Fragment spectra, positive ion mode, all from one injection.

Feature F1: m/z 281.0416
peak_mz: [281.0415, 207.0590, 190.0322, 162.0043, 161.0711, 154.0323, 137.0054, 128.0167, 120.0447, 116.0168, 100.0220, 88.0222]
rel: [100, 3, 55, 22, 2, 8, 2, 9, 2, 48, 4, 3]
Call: Likely formula C12H12N2O2S2 ([M+H]+, ion C12H13N2O2S2+). Observed at 7.0 min.
Peak formulas, by exact mass: 88.0222 = C3H6NS+ loss of C9H7NO2S; 100.0220 = C4H6NS+ loss of C8H7NO2S; 116.0168 = C4H6NOS+ loss of C8H7NOS; 120.0447 = C7H6NO+ loss of C5H7NOS2; 128.0167 = C5H6NOS+ loss of C7H7NOS; 154.0323 = C7H8NOS+ loss of C5H5NOS; 161.0711 = C9H9N2O+ loss of C3H4OS2; 162.0043 = C5H8NOS2+ loss of C7H5NO; 190.0322 = C10H8NOS+ loss of C2H5NOS; 207.0590 = C10H11N2OS+ loss of C2H2OS; 281.0415 = precursor

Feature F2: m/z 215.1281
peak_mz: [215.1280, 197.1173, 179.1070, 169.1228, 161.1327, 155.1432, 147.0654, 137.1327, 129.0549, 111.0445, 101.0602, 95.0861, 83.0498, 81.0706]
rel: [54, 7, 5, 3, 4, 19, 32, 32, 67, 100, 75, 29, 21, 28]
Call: Ion formula C11H19O4+; adduct and structure open. Observed at 7.0 min.
Peak formulas, by exact mass: 81.0706 = C6H9+ loss of C5H10O4; 83.0498 = C5H7O+ loss of C6H12O3; 95.0861 = C7H11+ loss of C4H8O4; 101.0602 = C5H9O2+ loss of C6H10O2; 111.0445 = C6H7O2+ loss of C5H12O2; 129.0549 = C6H9O3+ loss of C5H10O; 137.1327 = C10H17+ loss of CH2O4; 147.0654 = C6H11O4+ loss of C5H8; 179.1070 = C11H15O2+ loss of 2 H2O; 197.1173 = C11H17O3+ loss of H2O; 215.1280 = precursor

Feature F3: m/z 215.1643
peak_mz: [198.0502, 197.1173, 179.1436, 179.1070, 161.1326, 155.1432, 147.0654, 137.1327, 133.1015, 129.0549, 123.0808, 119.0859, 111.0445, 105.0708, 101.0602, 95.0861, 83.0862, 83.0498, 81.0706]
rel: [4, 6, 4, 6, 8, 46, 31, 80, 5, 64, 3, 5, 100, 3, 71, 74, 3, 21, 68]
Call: Likely formula C12H22O3 ([M+H]+, ion C12H23O3+). Observed at 7.0 min.
Peak formulas, by exact mass: 81.0706 = C6H9+ loss of C6H14O3; 83.0498 = C5H7O+ loss of C7H16O2; 95.0861 = C7H11+ loss of C5H12O3; 101.0602 = C5H9O2+ loss of C7H14O; 111.0445 = C6H7O2+ loss of C6H16O; 119.0859 = C9H11+ loss of C3H12O3; 129.0549 = C6H9O3+ loss of C6H14; 133.1015 = C10H13+ loss of C2H10O3; 137.1327 = C10H17+ loss of C2H6O3; 155.1432 = C10H19O+ loss of C2H4O2; 161.1326 = C12H17+ loss of 3 H2O

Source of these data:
Organism: Escherichia coli
Acquired on: Q Exactive
Strain: Nissle
Treatment: domoic acid
Material: culture extract
Method: with iron addition
Project: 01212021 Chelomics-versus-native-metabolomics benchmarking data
Keywords: siderophore, benchmarking, metal-binding, domoic acid
